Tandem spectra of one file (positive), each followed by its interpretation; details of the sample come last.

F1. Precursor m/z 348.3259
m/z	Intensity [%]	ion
91.055	41	C7H7+
92.058	1
136.112	1
238.253	2
240.269	4	C16H34N+
256.263	23	C16H34NO+
330.314	1
348.326	100	C23H42NO+ precursor
ID: The ion is C23H42NO+. Likely class: Benzene and substituted derivatives. tR 9.2 min.

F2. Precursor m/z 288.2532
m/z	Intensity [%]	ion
81.071	3	C6H9+
83.086	2	C6H11+
88.076	56	C4H10NO+
95.086	5	C7H11+
102.092	3
106.087	100	C4H12NO2+
107.086	2
109.102	4	C8H13+
117.070	2
135.117	2
227.201	24	C14H27O2+
270.158	2
270.248	4
270.278	6
ID: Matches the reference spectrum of Lauryl diethanolamide. Formula C16H33NO3, ion [M+H]+, structure CCCCCCCCCCCC(=O)N(CCO)CCO. The spectrum does not place double bonds or branches. Belongs to Fatty Acyls. tR 9.6 min.

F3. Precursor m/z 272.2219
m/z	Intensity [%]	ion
81.070	8	C6H9+
83.086	5	C6H11+
95.086	13	C7H11+
109.101	11	C8H13+
121.101	8	C9H13+
135.117	8	C10H15+
138.128	7	C9H16N+
152.143	8	C10H18N+
191.179	9	C14H23+
208.206	23	C14H26N+
209.190	5	C14H25O+
226.217	5	C14H28NO+
236.201	10	C15H26NO+
254.211	100	C15H28NO2+
ID: Ion C15H30NO3+, likely [M+H]+ of C15H29NO3; structure open. tR 8.8 min.
Structure candidates for C15H29NO3 [M+H]+, most likely first: 15-amino-15-oxopentadecanoic acid, NC(=O)CCCCCCCCCCCCCC(=O)O (in silico) 0.16; not listed 0.84

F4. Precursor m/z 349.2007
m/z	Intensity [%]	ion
91.055	86	C7H7+
92.058	37
93.070	26	C7H9+
95.086	37	C7H11+
107.086	35	C8H11+
119.086	26	C9H11+
121.101	26	C9H13+
123.081	100	C8H11O+
133.101	30	C10H13+
257.266	31
285.185	36
313.180	39	C20H25O3+
331.191	57	C20H27O4+
349.200	95	C20H29O5+ precursor
ID: Ion C20H29O5+, likely [M+H]+ of C20H28O5; structure open. tR 8.7 min.

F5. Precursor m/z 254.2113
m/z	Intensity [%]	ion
81.070	24	C6H9+
83.086	14	C6H11+
95.050	18	C6H7O+
95.086	37	C7H11+
109.102	28	C8H13+
121.101	22	C9H13+
127.076	18	C7H11O2+
135.117	21	C10H15+
138.128	15	C9H16N+
152.143	21	C10H18N+
191.179	15	C14H23+
208.206	48	C14H26N+
236.201	15	C15H26NO+
254.211	100	C15H28NO2+ precursor
ID: The ion is C15H28NO2+. May be an in-source fragment of F3. tR 8.8 min.

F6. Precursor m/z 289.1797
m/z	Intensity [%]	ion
81.071	33	C6H9+
91.055	21	C7H7+
93.070	26	C7H9+
95.086	42	C7H11+
99.045	36	C5H7O2+
109.102	69	C8H13+
119.086	41	C9H11+
121.101	32	C9H13+
137.096	28	C9H13O+
159.117	24	C12H15+
199.133	100	C11H19O3+
213.148	86	C12H21O3+
271.170	43	C18H23O2+
289.180	78	C18H25O3+ precursor
ID: The ion is C18H25O3+. tR 9.0 min.

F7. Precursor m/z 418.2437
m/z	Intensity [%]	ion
83.050	5	C5H7O+
91.055	12	C7H7+
101.060	21	C5H9O2+
107.086	5	C8H11+
111.044	44	C6H7O2+
129.055	54	C6H9O3+
147.065	32	C6H11O4+
159.065	5	C7H11O4+
183.102	26	C10H15O3+
201.112	100	C10H17O4+
255.159	6	C14H23O4+
329.160	11	C16H25O7+
401.218	25	C20H33O8+
418.241	13	C20H36NO8+ precursor
ID: The ion is C20H36NO8+. tR 9.4 min.

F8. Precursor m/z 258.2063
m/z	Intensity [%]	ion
81.070	11	C6H9+
83.086	8	C6H11+
93.070	5	C7H9+
95.086	9	C7H11+
97.102	7	C7H13+
107.086	10	C8H11+
121.101	8	C9H13+
163.148	24	C12H19+
173.132	9	C13H17+
180.175	26	C12H22N+
181.159	11	C12H21O+
198.185	5	C12H24NO+
208.170	10	C13H22NO+
226.180	100	C13H24NO2+
ID: The ion is C14H28NO3+. Likely class: Fatty Acyls. tR 9.0 min.

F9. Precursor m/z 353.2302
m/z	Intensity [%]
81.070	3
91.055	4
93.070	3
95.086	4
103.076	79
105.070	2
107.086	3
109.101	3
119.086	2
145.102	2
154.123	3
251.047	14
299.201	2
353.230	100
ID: Unassigned. tR 9.0 min.

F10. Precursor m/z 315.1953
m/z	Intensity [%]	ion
95.086	20	C7H11+
105.070	24	C8H9+
107.086	21	C8H11+
109.101	22	C8H13+
119.086	26	C9H11+
133.101	23	C10H13+
161.096	22	C11H13O+
185.133	23	C14H17+
201.128	33	C14H17O+
213.127	24	C15H17O+
227.143	20	C16H19O+
269.190	100	C19H25O+
297.185	57	C20H25O2+
315.196	87	C20H27O3+ precursor
ID: The ion is C20H27O3+. tR 8.8 min.

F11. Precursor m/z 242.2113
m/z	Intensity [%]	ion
81.070	60	C6H9+
83.086	41	C6H11+
95.086	100	C7H11+
97.102	61	C7H13+
107.086	22	C8H11+
109.101	66	C8H13+
111.117	17	C8H15+
121.101	19	C9H13+
123.117	32	C9H15+
133.101	30	C10H13+
147.117	20	C11H15+
189.164	69	C14H21+
207.174	32	C14H23O+
242.213	18	C14H28NO2+ precursor
ID: The ion is C14H28NO2+. tR 9.7 min.

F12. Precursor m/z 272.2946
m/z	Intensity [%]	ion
81.070	2	C6H9+
85.102	3	C6H13+
95.086	4	C7H11+
109.102	2	C8H13+
121.101	3
156.175	53	C10H22N+
160.170	4	C9H22NO+
194.191	3
237.185	3
240.196	12
254.161	2
254.247	2
254.284	4	C17H36N+
272.295	100	C17H38NO+ precursor
ID: Ion C17H38NO+, likely [M+H]+ of C17H37NO; structure open. tR 9.8 min.

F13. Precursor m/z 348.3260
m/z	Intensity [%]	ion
91.055	42	C7H7+
113.060	3
119.086	1
136.112	2	C9H14N+
238.253	1
240.269	1
256.263	25	C16H34NO+
331.191	1
348.326	100	C23H42NO+ precursor
ID: The ion is C23H42NO+. Likely class: Benzene and substituted derivatives. tR 8.8 min.

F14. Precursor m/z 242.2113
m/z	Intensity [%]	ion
81.070	19	C6H9+
83.086	11	C6H11+
93.070	12	C7H9+
95.086	30	C7H11+
97.102	7	C7H13+
107.086	6	C8H11+
109.102	19	C8H13+
119.086	8	C9H11+
133.101	10	C10H13+
147.117	7	C11H15+
175.148	12	C13H19+
210.185	30	C13H24NO+
225.185	12	C14H25O2+
242.211	100	C14H28NO2+ precursor
ID: The ion is C14H28NO2+. tR 9.2 min.

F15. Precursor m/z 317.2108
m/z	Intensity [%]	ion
81.070	29	C6H9+
95.086	33	C7H11+
107.086	40	C8H11+
119.086	29	C9H11+
145.101	29	C11H13+
169.104	40
170.108	55
197.133	32	C15H17+
203.107	33	C13H15O2+
215.110	34
216.113	54
257.190	34	C18H25O+
299.201	70	C20H27O2+
317.212	100	C20H29O3+ precursor
ID: The ion is C20H29O3+. tR 9.8 min.

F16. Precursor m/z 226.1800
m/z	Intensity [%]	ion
81.070	29	C6H9+
83.086	27	C6H11+
91.055	16	C7H7+
93.070	13	C7H9+
95.086	26	C7H11+
97.102	19	C7H13+
107.086	22	C8H11+
121.101	18	C9H13+
163.148	37	C12H19+
180.175	85	C12H22N+
181.159	14	C12H21O+
198.186	11
208.169	16	C13H22NO+
226.180	100	C13H24NO2+ precursor
ID: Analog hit: Brassylic acid | O=C(O)CCCCCCCCCCCC(=O)O | [M+H-H2O]+ | delta -0.9840 | +HN -O. That gives C13H24NO2+. Suggests O replaced by NH (such as acid to amide). The scaffold is a hypothesis. tR 9.1 min.

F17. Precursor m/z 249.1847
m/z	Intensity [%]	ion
85.065	13	C5H9O+
95.086	11	C7H11+
107.086	15	C8H11+
121.101	11	C9H13+
133.101	18	C10H13+
147.117	17	C11H15+
161.133	11	C12H17+
163.148	16	C12H19+
173.133	15	C13H17+
189.164	14	C14H21+
203.179	17	C15H23+
213.164	42	C16H21+
231.174	26	C16H23O+
249.185	100	C16H25O2+ precursor
ID: The ion is C16H25O2+. tR 9.8 min.

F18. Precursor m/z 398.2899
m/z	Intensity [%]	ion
81.071	3
91.055	3
95.086	3
105.034	3
109.101	9	C8H13+
119.086	3
149.060	6	C9H9O2+
154.123	100	C9H16NO+
168.138	5	C10H18NO+
172.133	31	C9H18NO2+
182.154	3
215.127	4	C11H19O4+
362.269	10	C22H36NO3+
380.278	5
ID: Ion C22H40NO5+, likely [M+H]+ of C22H39NO5; structure open. Likely class: Fatty Acyls. tR 9.3 min.
Structure candidates for C22H39NO5 [M+H]+, most likely first: O=C(O)CCCCCCCCCCCC(=O)NCC1(CC(=O)O)CCCCC1 (in silico) 0.10; not listed 0.90

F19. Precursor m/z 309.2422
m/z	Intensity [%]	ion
79.055	23	C6H7+
81.070	40	C6H9+
93.070	34	C7H9+
95.086	36	C7H11+
107.086	37	C8H11+
109.101	25	C8H13+
121.101	25	C9H13+
125.096	21	C8H13O+
133.101	20	C10H13+
151.112	26	C10H15O+
165.128	26	C11H17O+
277.216	100	C18H29O2+
291.196	22
309.244	34	C19H33O3+ precursor
ID: The ion is C19H33O3+. Likely class: Fatty Acyls. tR 9.5 min.

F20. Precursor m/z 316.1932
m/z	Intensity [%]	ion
88.076	8	C4H10NO+
93.070	6	C7H9+
95.086	5	C7H11+
102.092	7	C5H12NO+
106.087	20	C4H12NO2+
127.058	12	C7H11S+
135.117	10	C10H15+
157.104	8	C9H17S+
169.105	100	C10H17S+
186.131	26	C10H20NS+
215.110	93	C11H19O2S+
232.137	43	C11H22NO2S+
270.189	11	C15H28NOS+
316.196	5	C16H30NO3S+ precursor
ID: Ion C16H30NO3S+, likely [M+H]+ of C16H29NO3S; structure open. tR 9.8 min.

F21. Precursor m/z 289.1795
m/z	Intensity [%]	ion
81.070	27	C6H9+
85.065	30	C5H9O+
95.086	30	C7H11+
106.087	38
109.102	36	C8H13+
121.101	27	C9H13+
145.101	32	C11H13+
171.117	31	C13H15+
215.143	28	C15H19O+
229.158	34	C16H21O+
243.174	31	C17H23O+
271.170	60	C18H23O2+
271.206	32
289.180	100	C18H25O3+ precursor
ID: The ion is C18H25O3+. tR 9.7 min.

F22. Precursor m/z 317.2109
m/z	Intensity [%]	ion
81.071	43	C6H9+
93.070	30	C7H9+
95.086	37	C7H11+
105.070	31	C8H9+
107.086	34	C8H11+
109.102	36	C8H13+
119.086	28	C9H11+
121.101	32	C9H13+
133.101	33	C10H13+
159.117	29	C12H15+
271.170	28	C18H23O2+
299.165	29
299.201	68	C20H27O2+
317.211	100	C20H29O3+ precursor
ID: The ion is C20H29O3+. tR 9.0 min.

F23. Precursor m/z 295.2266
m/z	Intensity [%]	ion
81.071	44	C6H9+
93.071	45	C7H9+
95.086	46	C7H11+
105.070	36	C8H9+
107.086	64	C8H11+
109.065	36	C7H9O+
109.102	35	C8H13+
121.101	44	C9H13+
131.086	39	C10H11+
137.060	36	C8H9O2+
149.096	32	C10H13O+
277.181	38
277.217	87	C18H29O2+
295.229	100	C18H31O3+ precursor
ID: The ion is C18H31O3+. tR 8.9 min.

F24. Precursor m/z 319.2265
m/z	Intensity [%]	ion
81.071	21	C6H9+
95.086	25	C7H11+
109.102	26	C8H13+
113.060	100	C6H9O2+
114.063	67
121.101	17	C9H13+
133.101	17	C10H13+
143.068	26
183.174	46	C12H23O+
184.178	58
207.039	59
242.211	35
301.216	18	C20H29O2+
319.226	25	C20H31O3+ precursor
ID: The ion is C20H31O3+. tR 9.4 min.

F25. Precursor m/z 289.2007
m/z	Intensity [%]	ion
88.076	11
91.055	11	C7H7+
93.070	10	C7H9+
95.086	12	C7H11+
99.044	30	C5H7O2+
103.039	12	C4H7O3+
103.076	14	C5H11O2+
106.087	17
109.102	37	C8H13+
119.086	19	C9H11+
121.101	10	C9H13+
137.096	15	C9H13O+
199.133	100	C11H19O3+
213.148	83	C12H21O3+
ID: Ion C15H29O5+, likely [M+H]+ of C15H28O5; structure open. tR 9.1 min.

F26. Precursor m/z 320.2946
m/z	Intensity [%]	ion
81.071	1
83.086	3	C6H11+
91.055	39	C7H7+
95.086	1
97.102	4	C7H13+
111.117	2	C8H15+
113.060	7
114.063	3
115.065	2
136.112	11	C9H14N+
183.174	5	C12H23O+
212.237	5	C14H30N+
228.232	4	C14H30NO+
320.295	100	C21H38NO+ precursor
ID: The ion is C21H38NO+. Likely class: Benzene and substituted derivatives. tR 9.2 min.

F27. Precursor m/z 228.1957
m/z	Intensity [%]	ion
81.071	43	C6H9+
83.086	34	C6H11+
93.070	14	C7H9+
95.086	100	C7H11+
97.102	24	C7H13+
109.102	62	C8H13+
111.081	11	C7H11O+
119.086	19	C9H11+
133.101	20	C10H13+
147.117	13	C11H15+
151.148	10	C11H19+
175.148	63	C13H19+
193.159	25	C13H21O+
228.196	16	C13H26NO2+ precursor
ID: The ion is C13H26NO2+. Likely class: Fatty Acyls. tR 9.6 min.

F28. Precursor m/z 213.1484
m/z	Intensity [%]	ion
81.071	28	C6H9+
93.070	29	C7H9+
95.086	43	C7H11+
99.045	100	C5H7O2+
107.086	28	C8H11+
109.102	40	C8H13+
111.081	27	C7H11O+
121.101	32	C9H13+
125.060	27	C7H9O2+
139.075	38	C8H11O2+
148.969	25
171.117	30
172.169	34
213.148	65	C12H21O3+ precursor
ID: Ion C12H21O3+, likely [M+H]+ of C12H20O3; structure open. tR 9.1 min.

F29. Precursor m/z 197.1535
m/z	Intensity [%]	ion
81.070	9	C6H9+
83.050	4	C5H7O+
83.086	6	C6H11+
95.086	18	C7H11+
97.102	7	C7H13+
109.065	7	C7H9O+
109.102	8	C8H13+
123.081	16	C8H11O+
127.075	10	C7H11O2+
141.091	6	C8H13O2+
151.148	8	C11H19+
169.101	3
179.106	3
197.153	100	C12H21O2+ precursor
ID: The ion is C12H21O2+. tR 9.5 min.

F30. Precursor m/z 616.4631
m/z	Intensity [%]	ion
81.070	1
87.044	1
97.065	2
99.081	5	C6H11O+
101.097	5	C6H13O+
115.076	18	C6H11O2+
117.091	100	C6H13O2+
157.123	2
175.133	46	C9H19O3+
233.175	18	C12H25O4+
251.185	2
291.216	4
447.347	2
599.433	2
ID: [M+NH4]+ of C30H62O11: PPG (10), CC(O)COC(C)COC(C)COC(C)COC(C)COC(C)COC(C)COC(C)COC(C)COC(C)CO, or an isomer much like it. tR 9.0 min.
Structure candidates for C30H62O11 [M+NH4]+, most likely first: PPG (10), CC(O)COC(C)COC(C)COC(C)COC(C)COC(C)COC(C)COC(C)COC(C)COC(C)CO 0.48; CC(O)COC(C)COC(C)COC(C)COC(C)COCC(C)OCC(C)OCC(C)OCC(C)OCC(C)O 0.10; not listed 0.42

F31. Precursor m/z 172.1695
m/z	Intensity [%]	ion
81.070	1	C6H9+
88.076	25	C4H10NO+
95.086	2	C7H11+
100.076	1	C5H10NO+
102.092	14	C5H12NO+
109.101	8	C8H13+
109.959	3
116.107	3	C6H14NO+
121.958	1
130.958	1
130.967	1
148.968	2
148.977	8
172.170	100	C10H22NO+ precursor
ID: Ion C10H22NO+, likely [M+H]+ of C10H21NO; structure open. tR 8.9 min.
Structure candidates for C10H21NO [M+H]+, most likely first: Decanamide, CCCCCCCCCC(N)=O 0.20; not listed 0.80

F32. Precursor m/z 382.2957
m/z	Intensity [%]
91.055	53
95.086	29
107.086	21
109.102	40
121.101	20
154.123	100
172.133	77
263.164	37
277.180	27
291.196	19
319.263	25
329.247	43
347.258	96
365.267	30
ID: Unknown. tR 9.8 min.

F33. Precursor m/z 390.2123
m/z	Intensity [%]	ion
83.050	9	C5H7O+
91.055	6	C7H7+
93.071	3
95.086	3
101.060	15	C5H9O2+
111.044	46	C6H7O2+
129.055	20	C6H9O3+
147.065	4	C6H11O4+
169.086	15	C9H13O3+
173.081	9	C8H13O4+
187.097	92	C9H15O4+
227.128	13	C12H19O4+
245.139	7	C12H21O5+
373.186	100	C18H29O8+
ID: The ion is C18H32NO8+. Likely class: Carboxylic acids and derivatives. tR 8.9 min.

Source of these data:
Source given for the study: environmental samples
Acquired on: Q Exactive
Preparation in this study: Seawater dissolved organic matter extracted on PPL solid-phase cartridges; analysed by LC-MS/MS on a Q Exactive.
Sample metadata: extract: PPL solid phase extraction; material: seawater dissolved organic matter (PPL extract); setting: coastal survey (MBHUI)
Project: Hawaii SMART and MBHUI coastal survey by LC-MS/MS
